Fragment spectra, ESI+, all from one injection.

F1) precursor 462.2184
strong (>30%): 159.1127 [C7H15N2O2+] 187.1079 [C8H15N2O3+] 258.1087 [C10H16N3O5+] 84.0439 [C4H6NO+] 72.0801 [C4H10N+] 147.0766 [C5H11N2O3+] 130.0499 [C5H8NO3+]
medium (5-30%): 241.0818 [C10H13N2O5+] 276.1172 60.0441 [C2H6NO+] 102.0555 [C4H8NO2+] 240.0994 [C12H16O5+•] 188.1117 101.0709 [C4H9N2O+]
Which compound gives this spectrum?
C18H32N5O9+; most likely C18H31N5O9 as [M+H]+. No structure assigned. tR 193 s.
Chance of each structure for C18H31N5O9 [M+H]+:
- CC(C)C(NC(=O)C(N)CO)C(=O)NC(CCC(=O)O)C(=O)NC(CCC(N)=O)C(=O)O (in silico), p=0.13
- none of these, p=0.87

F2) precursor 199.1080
strong (>30%): 70.0645 [C4H8N+] 125.0715 [C6H9N2O+]
medium (5-30%): 153.1028 [C8H13N2O+] 97.0772 84.0441 [C4H6NO+] 181.0964 [C9H13N2O2+] 140.9595 57.0325 136.0762 [C8H10NO+] 68.0486 [C4H6N+] 60.0574 56.0153 137.0726 82.0660 [C5H8N+]
What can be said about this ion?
The ion is C9H15N2O3+. Class: Carboxylic acids and derivatives. tR 195 s.

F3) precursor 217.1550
strong (>30%): 72.0805 [C4H10N+] 55.0536 [C4H7+]
medium (5-30%): 84.0805 [C5H10N+] 84.0434 [C4H6NO+] 73.0842 86.0973 [C5H12N+]
weak (<5%): 56.0487 [C3H6N+] 107.0602 [C6H7N2+] 129.1006 110.0727 130.0515 70.0638 53.0396 156.0780
Annotation?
C10H21N2O3+; most likely C10H20N2O3 as [M+H]+. No structure assigned. Class: Carboxylic acids and derivatives. tR 197 s.
Chance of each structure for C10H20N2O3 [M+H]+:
- Valylvaline, CC(C)C(N)C(=O)NC(C(=O)O)C(C)C, p=0.20
- none of these, p=0.80

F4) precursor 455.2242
strong (>30%): 156.0772 [C6H10N3O2+] 110.0713 [C5H8N3+] 86.0967 [C5H12N+]
medium (5-30%): 84.0442 [C4H6NO+] 157.0803 455.2235 [precursor] 102.0553 [C4H8NO2+] 187.0721 437.2122 269.1602
weak (<5%): 69.0701 [C5H9+] 83.0584 84.0811 95.0620
Best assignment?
C19H31N6O7+; most likely C19H30N6O7 as [M+H]+. No structure assigned. Class: Polypeptides. tR 198 s.
Chance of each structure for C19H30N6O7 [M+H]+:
- CCC(C)C(NC(=O)CNC(=O)C(N)CCC(=O)O)C(=O)NC(Cc1cnc[nH]1)C(=O)O (in silico), p=0.12
- CC(C)CC(NC(=O)CNC(=O)C(N)CCC(=O)O)C(=O)NC(Cc1cnc[nH]1)C(=O)O (in silico), p=0.04
- none of these, p=0.84

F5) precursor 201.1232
strong (>30%): 72.0805 [C4H10N+] 155.1176 [C8H15N2O+] 56.0494 [C3H6N+] 129.1022 [C6H13N2O+] 74.0590 84.0808 [C5H10N+] 55.0537 [C4H7+] 85.0410 156.1407
medium (5-30%): 70.0635 127.1227 [C7H15N2+] 173.1282 [C8H17N2O2+] 141.0651 [C6H9N2O2+] 169.0981 [C8H13N2O2+]
Identity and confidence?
The ion is C9H17N2O3+. Class: Carboxylic acids and derivatives. tR 205 s.
Chance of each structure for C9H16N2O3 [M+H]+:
- 3-[(1R)-1-hydroxyethyl]-6-propan-2-ylpiperazine-2,5-dione, CC(C)C1NC(=O)C(C(C)O)NC1=O, p=0.10
- none of these, p=0.90

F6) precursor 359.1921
strong (>30%): 70.0646 [C4H8N+] 155.0815 [C7H11N2O2+] 127.0871 [C6H11N2O+]
medium (5-30%): 72.0804 [C4H10N+] 84.0815 [C5H10N+] 86.0957 [C5H12N+] 187.1445 [C9H19N2O2+] 84.0446 [C4H6NO+] 110.0707 [C5H8N3+] 71.0684 226.1564 147.0773 [C5H11N2O3+] 156.0840
weak (<5%): 254.1498 [C12H20N3O3+]
Identity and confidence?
C15H27N4O6+; most likely C15H26N4O6 as [M+H]+. No structure assigned. Class: Polypeptides. tR 208 s.
Chance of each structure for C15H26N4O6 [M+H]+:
- CC(C)C(NC(=O)C1CCCN1C(=O)CN)C(=O)NC(CO)C(=O)O (in silico), p=0.19
- none of these, p=0.81

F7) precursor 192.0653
strong (>30%): 146.0603 [C9H8NO+]
medium (5-30%): 84.0804 132.0451 [C8H6NO+] 174.0553 [C10H8NO2+] 94.0640 104.0495 [C7H6N+] 99.0081 [C4H3O3+] 92.0492 [C6H6N+] 77.0373 118.0658 [C8H8N+] 110.0734 147.0607 65.0395 [C5H5+] 68.0493 [C4H6N+]
Identity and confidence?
C10H10NO3+; most likely C10H9NO3 as [M+H]+. No structure assigned. tR 209 s.
Chance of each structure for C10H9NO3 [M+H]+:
- (2-oxo-2,3-dihydro-1H-indol-3-yl)acetic acid, O=C(O)CC1C(O)=Nc2ccccc21, p=0.07
- 2-oxo-1,2,3,4-tetrahydroquinoline-4-carboxylic acid, O=C(O)C1CC(O)=Nc2ccccc21, p=0.03
- none of these, p=0.90

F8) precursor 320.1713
strong (>30%): 261.1228 [C14H17N2O3+] 320.1719 [precursor]
medium (5-30%): 107.0495 [C7H7O+] 98.0604 [C5H8NO+] 70.0649 [C4H8N+] 233.1286 [C13H17N2O2+] 262.1267 110.0715 [C5H8N3+] 85.0393 [C3H5N2O+] 136.0756 [C8H10NO+] 303.1451 [C15H19N4O3+] 119.0486 [C8H7O+] 86.0962 [C5H12N+] 84.0808 [C5H10N+]
What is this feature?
C15H22N5O3+; most likely C15H21N5O3 as [M+H]+. No structure assigned. tR 210 s.
Chance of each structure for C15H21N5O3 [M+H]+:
- N=C(N)NCCCC1NC(=O)C(Cc2ccc(O)cc2)NC1=O, p=0.50
- none of these, p=0.50

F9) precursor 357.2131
strong (>30%): 70.0646 [C4H8N+] 84.0803 [C5H10N+] 72.0805 [C4H10N+] 147.1130 [C6H15N2O2+] 130.0857 [C6H12NO2+] 84.0440 [C4H6NO+] 183.1130 [C9H15N2O2+] 183.1487 [C10H19N2O+] 129.1021 [C6H13N2O+] 357.2127 [precursor]
medium (5-30%): 147.0765 [C5H11N2O3+] 155.0817 [C7H11N2O2+] 86.0961 [C5H12N+] 55.0540 [C4H7+]
Which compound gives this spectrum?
C16H29N4O5+; most likely C16H28N4O5 as [M+H]+. No structure assigned. tR 211 s.
Chance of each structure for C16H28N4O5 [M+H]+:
- PyroGlu-Val-Lys, CC(C)C(NC(=O)C1CCC(=O)N1)C(=O)NC(CCCCN)C(=O)O, p=0.22
- none of these, p=0.78

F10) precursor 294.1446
strong (>30%): 120.0809 [C8H10N+] 147.0766 [C5H11N2O3+] 130.0500 [C5H8NO3+]
medium (5-30%): 103.0543 84.0443 [C4H6NO+] 121.0845
weak (<5%): 93.0704 70.0647 165.1021 91.0547 84.0801 77.0390 72.0803 148.0804
Annotation?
C14H19N3O4, [M+H]+: Phe-Gln or an isomer (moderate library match). NC(=O)CCC(NC(=O)C(N)Cc1ccccc1)C(=O)O. Class: Organic acids and derivatives / Carboxylic acids and derivatives. tR 212 s.

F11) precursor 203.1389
strong (>30%): 86.0956 [C5H12N+] 132.1023 [C6H14NO2+]
medium (5-30%): 185.0709 70.0650 [C4H8N+] 157.1332 [C8H17N2O+]
weak (<5%): 185.1013 98.0610 [C5H8NO+] 183.1264 84.0799 [C5H10N+] 73.0630 112.0851 57.0576 157.1074 129.0433
Best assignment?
C9H19N2O3+; most likely C9H18N2O3 as [M+H]+. No structure assigned. Class: Carboxylic acids and derivatives. tR 213 s.
Chance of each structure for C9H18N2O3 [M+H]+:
- Ala-Leu, CC(C)CC(NC(=O)C(C)N)C(=O)O, p=0.26
- Ala-Ile, CCC(C)C(NC(=O)C(C)N)C(=O)O, p=0.18
- H-Beta-Ala-Leu-OH, CC(C)CC(NC(=O)CCN)C(=O)O, p=0.15
- none of these, p=0.41

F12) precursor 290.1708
strong (>30%): 187.1435 [C9H19N2O2+] 145.0983 86.0950 84.0804 [C5H10N+]
medium (5-30%): 118.0865 [C5H12NO2+] 74.0600 [C3H8NO+] 70.0634 189.1243 [C8H17N2O3+] 84.0425 56.0484 120.0813 [C8H10N+] 173.0938 100.0742 55.0557
Annotation?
C12H24N3O5+; most likely C12H23N3O5 as [M+H]+. No structure assigned. Class: Carboxylic acids and derivatives. tR 216 s.
Chance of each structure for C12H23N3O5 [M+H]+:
- Thr-Ile-Gly, CCC(C)C(NC(=O)C(N)C(C)O)C(=O)NCC(=O)O, p=0.38
- Thr-Ala-Val, CC(NC(=O)C(N)C(C)O)C(=O)NC(C(=O)O)C(C)C, p=0.17
- Thr-Leu-Gly, CC(C)CC(NC(=O)C(N)C(C)O)C(=O)NCC(=O)O, p=0.06
- Ala-Thr-Val, CC(N)C(=O)NC(C(=O)NC(C(=O)O)C(C)C)C(C)O, p=0.04
- none of these, p=0.35

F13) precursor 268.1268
strong (>30%): 120.0813 [C8H10N+] 136.0620
medium (5-30%): 155.0403 119.0347 [C4H7O4+] 137.0455 109.0496 [C3H9O4+] 165.0566 115.0399 [C5H7O3+] 204.0317 133.0464 82.0659 [C5H8N+] 67.9803 77.0231 [C2H5O3+] 143.1175 [C7H15N2O+]
Annotation?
C10H19N3NaO4+; most likely C10H19N3O4 as [M+Na]+. No structure assigned. Class: Carboxylic acids and derivatives. This ion alone may not settle the call. tR 219 s.

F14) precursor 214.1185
strong (>30%): 72.0807 [C4H10N+] 116.0710 [C5H10NO2+]
medium (5-30%): 127.0867 [C6H11N2O+] 70.0647 [C4H8N+] 55.0538 [C4H7+] 197.0916 [C9H13N2O3+] 155.0810 [C7H11N2O2+] 110.0727 99.0898 85.0404 [C3H5N2O+] 86.0957 [C5H12N+]
weak (<5%): 170.0833 128.0888 102.0546
Annotation?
C9H16N3O3+; most likely C9H15N3O3 as [M+H]+. No structure assigned. Class: Carboxylic acids and derivatives. tR 219 s.
Chance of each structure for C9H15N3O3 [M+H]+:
- 2-[(2S,5S)-3,6-dioxo-5-propan-2-ylpiperazin-2-yl]acetamide, CC(C)C1NC(=O)C(CC(N)=O)NC1=O (in silico), p=0.12
- none of these, p=0.88

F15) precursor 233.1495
strong (>30%): 74.0597 [C3H8NO+] 86.0964 [C5H12N+]
medium (5-30%): 132.1021 [C6H14NO2+] 57.0335 [C3H5O+] 56.0489 [C3H6N+] 187.1446 [C9H19N2O2+] 84.0446 [C4H6NO+]
weak (<5%): 101.0705 [C4H9N2O+] 75.0626 142.1234 87.0992 58.0646 215.1386 233.1485 [precursor]
What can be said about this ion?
The ion is C10H21N2O4+. Class: Carboxylic acids and derivatives. tR 221 s.

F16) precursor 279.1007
strong (>30%): 84.0442 [C4H6NO+] 104.0528 [C4H10NS+] 150.0586 [C5H12NO2S+] 133.0318 [C5H9O2S+ (piece *C(CCSC)C(=O)O)] 130.0503 [C5H8NO3+]
medium (5-30%): 56.0491 [C3H6N+] 61.0104 [C2H5S+] 102.0554 [C4H8NO2+ (piece *CCC(N)C(=O)O)] 168.0645 216.0683 [C9H14NO3S+] 170.0633 [C8H12NOS+] 120.0814 262.0734 87.0259 [C4H7S+]
Best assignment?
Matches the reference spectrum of gamma-Glutamylmethionine. Formula C10H18N2O5S, ion [M+H]+, structure CSCCC(N=C(O)CCC(N)C(=O)O)C(=O)O. (Organic acids and derivatives > Carboxylic acids and derivatives). tR 223 s.

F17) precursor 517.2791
strong (>30%): 120.0815 [C8H10N+] 244.1646 166.0863 [C9H12NO2+] 127.0868 [C6H11N2O+] 70.0646 [C4H8N+] 167.0886 517.2808 [precursor] 67.9812 369.1099
medium (5-30%): 203.0835 129.1016 [C6H13N2O+] 84.0807 [C5H10N+] 56.0490 [C3H6N+] 226.1540 [C9H18N6O+•]
Which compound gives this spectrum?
C22H41N6O6S+; most likely C22H40N6O6S as [M+H]+. No structure assigned. Class: Polypeptides. tR 223 s.
Chance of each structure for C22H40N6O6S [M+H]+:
- CSCCC(NC(=O)C(C)N)C(=O)NC(C)C(=O)N1CCCC1C(=O)NC(CCCCN)C(=O)O (in silico), p=0.13
- none of these, p=0.87

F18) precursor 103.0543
strong (>30%): 103.0543 [precursor] 77.0379 [C6H5+]
medium (5-30%): 51.0222 [C4H3+]
weak (<5%): 50.0145 78.0417 52.0259 74.0147 95.0492 53.0381
What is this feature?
The ion is C8H7+. tR 226 s.

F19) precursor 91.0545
strong (>30%): 91.0545 [precursor] 65.0391 [C5H5+]
medium (5-30%): 51.9946 63.0205
What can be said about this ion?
The ion is C7H7+. tR 228 s.

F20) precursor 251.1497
strong (>30%): 110.0715 [C5H8N3+] 251.1506 [precursor] 83.0593
medium (5-30%): 93.0459 178.1341 [C10H16N3+] 82.0516 166.0616 [C7H8N3O2+] 120.0826 86.0964 [C5H12N+] 81.0446 [C4H5N2+] 223.1551 [C11H19N4O+] 69.0701 [C5H9+] 111.0713 84.0808 [C5H10N+]
Identity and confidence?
C12H19N4O2+; most likely C12H18N4O2 as [M+H]+. No structure assigned. Class: Carboxylic acids and derivatives. tR 232 s.
Chance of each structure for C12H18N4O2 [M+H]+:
- Cyclo(histidyl-leucyl), CC(C)CC1NC(=O)C(Cc2cnc[nH]2)NC1=O, p=0.38
- CCC(C)C1NC(=O)C(Cc2cnc[nH]2)NC1=O (in silico), p=0.03
- none of these, p=0.59

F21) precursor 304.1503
strong (>30%): 201.1233 [C9H17N2O3+] 86.0961 [C5H12N+]
medium (5-30%): 156.1026 [C8H14NO2+] 88.0388 [C3H6NO2+] 141.1021 [C7H13N2O+] 133.0608 [C4H9N2O3+] 202.1240 70.0274 143.1178 [C7H15N2O+] 69.0698 [C5H9+] 70.0655 [C4H8N+]
weak (<5%): 98.0247 110.0710 [C5H8N3+] 96.0796
Best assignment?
C12H22N3O6+; most likely C12H21N3O6 as [M+H]+. No structure assigned. Class: Polypeptides. tR 235 s.
Chance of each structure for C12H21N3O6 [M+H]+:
- Asp-Ile-Gly, CCC(C)C(NC(=O)C(N)CC(=O)O)C(=O)NCC(=O)O, p=0.50
- none of these, p=0.50

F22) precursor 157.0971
strong (>30%): 72.0804 [C4H10N+] 84.0801 [C5H10N+] 83.0487 [C5H7O+] 157.0968 [precursor] 100.0757 [C5H10NO+]
medium (5-30%): 55.0537 [C4H7+] 116.9764 112.0756 [C6H10NO+] 72.9859 79.0212 73.0389 [C2H5N2O+] 75.0554 [C2H7N2O+] 106.9921
weak (<5%): 63.9984
What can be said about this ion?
C7H13N2O2+; most likely C7H12N2O2 as [M+H]+. No structure assigned. Class: Carboxylic acids and derivatives. tR 237 s.

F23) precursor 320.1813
strong (>30%): 173.1284 [C8H17N2O2+] 86.0959 [C5H12N+]
medium (5-30%): 60.0440 [C2H6NO+] 120.0658 [C4H10NO3+] 70.0643 [C4H8N+] 174.1322 69.0697 [C5H9+] 84.0809 [C5H10N+] 72.0805 [C4H10N+] 226.1179 [C10H16N3O3+] 201.1235 [C9H17N2O3+] 74.0599 [C3H8NO+] 87.0557 [C3H7N2O+] 68.0492 [C4H6N+]
Best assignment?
C13H26N3O6+; most likely C13H25N3O6 as [M+H]+. No structure assigned. tR 242 s.
Chance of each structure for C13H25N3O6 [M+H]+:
- Ser-Leu-Thr, CC(C)CC(NC(=O)C(N)CO)C(=O)NC(C(=O)O)C(C)O, p=0.30
- Ser-Ile-Thr, CCC(C)C(NC(=O)C(N)CO)C(=O)NC(C(=O)O)C(C)O, p=0.12
- none of these, p=0.58

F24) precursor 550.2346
strong (>30%): 72.0803 [C4H10N+] 217.0821 [C8H13N2O5+] 74.0597 [C3H8NO+] 316.1509 [C13H22N3O6+]
medium (5-30%): 84.0453 [C4H6NO+] 189.0858 229.1173 [C8H15N5O3+•] 129.0660 [C5H9N2O2+] 235.0935 [C8H15N2O6+] 171.0764 [C7H11N2O3+] 102.0542 [C4H8NO2+] 201.1233 [C9H17N2O3+] 101.0719 [C4H9N2O+] 106.0503 [C3H8NO3+]
What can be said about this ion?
C21H36N5O12+; most likely C21H35N5O12 as [M+H]+. No structure assigned. Class: Carboxylic acids and derivatives. tR 250 s.
Chance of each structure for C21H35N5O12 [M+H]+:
- CC(C)C(NC(=O)C(CC(=O)O)NC(=O)C(N)C(C)O)C(=O)NC(CCC(=O)O)C(=O)NC(CO)C(=O)O (in silico), p=0.13
- none of these, p=0.87

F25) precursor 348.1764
strong (>30%): 86.0963 [C5H12N+] 173.1285 [C8H17N2O2+]
medium (5-30%): 217.0825 [C8H13N2O5+] 235.0928 [C8H15N2O6+] 69.0691 [C5H9+] 120.0656 [C4H10NO3+] 74.0598 [C3H8NO+] 148.0617 70.0281 [C3H4NO+] 87.0993 102.0542 [C4H8NO2+] 130.0528
weak (<5%): 201.1221 200.0532
Annotation?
C14H26N3O7+; most likely C14H25N3O7 as [M+H]+. No structure assigned. tR 252 s.

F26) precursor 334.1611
strong (>30%): 86.0960 [C5H12N+] 143.1180 [C7H15N2O+] 201.1244
medium (5-30%): 106.0500 [C3H8NO3+] 171.1145 74.0232 [C2H4NO2+] 187.1426 163.0711 [C5H11N2O4+] 60.0438 [C2H6NO+] 145.0600 [C5H9N2O3+]
weak (<5%): 70.0278 [C3H4NO+] 202.1288 219.1315 173.1282
Annotation?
C13H24N3O7+; most likely C13H23N3O7 as [M+H]+. No structure assigned. tR 255 s.

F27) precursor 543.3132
strong (>30%): 272.1614 [C12H22N3O4+] 70.0651 [C4H8N+] 155.0814 [C7H11N2O2+] 127.0868 [C6H11N2O+]
medium (5-30%): 273.1631 215.1402 116.0693 254.1615 [C11H20N5O2+] 254.1505 [C12H20N3O3+] 240.0976 [C10H14N3O4+]
weak (<5%): 124.0792 226.1564 71.0687 239.0970
Which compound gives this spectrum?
The ion is C24H43N6O8+. Class: Polypeptides. tR 271 s.

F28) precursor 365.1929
strong (>30%): 249.0981 [C11H13N4O3+] 110.0716 [C5H8N3+] 221.1026 [C10H13N4O2+] 84.0439 [C4H6NO+]
medium (5-30%): 176.0827 [C9H10N3O+] 148.0859 72.0800 [C4H10N+] 250.1020 83.0590 111.0766 222.1066 166.0593 365.1912 [precursor] 93.0452 [C5H5N2+]
Annotation?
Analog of Thyrotropin releasing hormone (N=C(O)C1CCCN1C(=O)C(Cc1cnc[nH]1)N=C(O)C1CCC(O)=N1); mass difference +2.0157, +H2. Likely C16H24N6O4, observed as [M+H]+. The formula is firmer than the structure. tR 276 s.

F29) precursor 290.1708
strong (>30%): 143.1181 [C7H15N2O+] 86.0961 [C5H12N+]
medium (5-30%): 120.0660 [C4H10NO3+] 173.1289 [C8H17N2O2+] 69.0700 [C5H9+] 75.0552 [C2H7N2O+] 84.0811 [C5H10N+] 144.1202
weak (<5%): 129.1024 [C6H13N2O+] 102.0541 56.0478 100.0762 72.0793 217.1174
What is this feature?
C12H24N3O5+; most likely C12H23N3O5 as [M+H]+. No structure assigned. tR 277 s.
Chance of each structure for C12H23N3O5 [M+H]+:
- Gly-Ile-Thr, CCC(C)C(NC(=O)CN)C(=O)NC(C(=O)O)C(C)O, p=0.23
- Gly-Leu-Thr, CC(C)CC(NC(=O)CN)C(=O)NC(C(=O)O)C(C)O, p=0.05
- none of these, p=0.72

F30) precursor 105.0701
strong (>30%): 105.0700 [precursor] 77.0379 [C6H5+] 79.0540 [C6H7+] 103.0549
medium (5-30%): 51.0224 [C4H3+] 78.0412 81.0240 84.9570
weak (<5%): 65.0374 50.0134
What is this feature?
The ion is C8H9+. tR 280 s.

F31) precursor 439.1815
strong (>30%): 136.0754 [C8H10NO+] 207.1134 [C11H15N2O2+]
medium (5-30%): 205.0827 [C7H13N2O5+] 119.0497 [C8H7O+] 91.0538 [C7H7+] 148.0599 [C5H10NO4+] 84.0440 [C4H6NO+] 235.1065 276.1189 [C10H18N3O6+] 130.0507 [C5H8NO3+] 102.0539 137.0787 147.0437 [C9H7O2+]
weak (<5%): 129.0649 [C5H9N2O2+]
Identity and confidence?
C19H27N4O8+; most likely C19H26N4O8 as [M+H]+. No structure assigned. Class: Polypeptides. tR 281 s.
Chance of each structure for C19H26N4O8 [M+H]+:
- CC(NC(=O)C(N)Cc1ccc(O)cc1)C(=O)NCC(=O)NC(CCC(=O)O)C(=O)O (in silico), p=0.16
- none of these, p=0.84

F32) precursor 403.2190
strong (>30%): 70.0642 [C4H8N+] 74.0594 [C3H8NO+] 72.0805 [C4H10N+] 199.1084 [C9H15N2O3+] 169.1328 [C9H17N2O+]
medium (5-30%): 197.1280 [C10H17N2O2+] 86.0952 171.1128 [C8H15N2O2+] 84.0433 302.1727 97.0280 [C5H5O2+] 55.0545 [C4H7+] 205.1184 [C8H17N2O4+] 233.1458
Identity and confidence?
C17H31N4O7+; most likely C17H30N4O7 as [M+H]+. No structure assigned. Class: Polypeptides. tR 285 s.
Chance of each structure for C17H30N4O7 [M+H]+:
- CC(C)C(NC(=O)C1CCCN1C(=O)C(N)C(C)O)C(=O)NC(CO)C(=O)O (in silico), p=0.19
- none of these, p=0.81

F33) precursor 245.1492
strong (>30%): 70.0642 [C4H8N+] 166.0865 [C9H12NO2+] 58.0644 [C3H8N+] 116.0699 [C5H10NO2+] 84.0807 [C5H10N+] 86.0974 [C5H12N+] 87.0542 102.0927 120.0804 [C8H10N+] 141.1022 [C7H13N2O+] 129.1021 [C6H13N2O+]
medium (5-30%): 125.0710 [C6H9N2O+] 110.0247 56.0500 [C3H6N+]
What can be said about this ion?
C11H21N2O4+; most likely C11H20N2O4 as [M+H]+. No structure assigned. Class: Carboxylic acids and derivatives. tR 285 s.
Chance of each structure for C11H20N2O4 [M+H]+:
- CC(O)C(C)C(N)C(=O)N1CCCC1C(=O)O (in silico), p=0.14
- none of these, p=0.86

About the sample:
Source: Pseudomonas aeruginosa
Mass spectrometer: timsTOF Pro
Study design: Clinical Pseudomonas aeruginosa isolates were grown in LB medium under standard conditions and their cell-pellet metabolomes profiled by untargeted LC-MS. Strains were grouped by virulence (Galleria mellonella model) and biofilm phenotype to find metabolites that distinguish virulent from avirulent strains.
Extract: methanol
Material: bacterial cell pellet
Time: grown to OD600 about 2
Strain: isolate MHH16798
Medium: LB medium
Method: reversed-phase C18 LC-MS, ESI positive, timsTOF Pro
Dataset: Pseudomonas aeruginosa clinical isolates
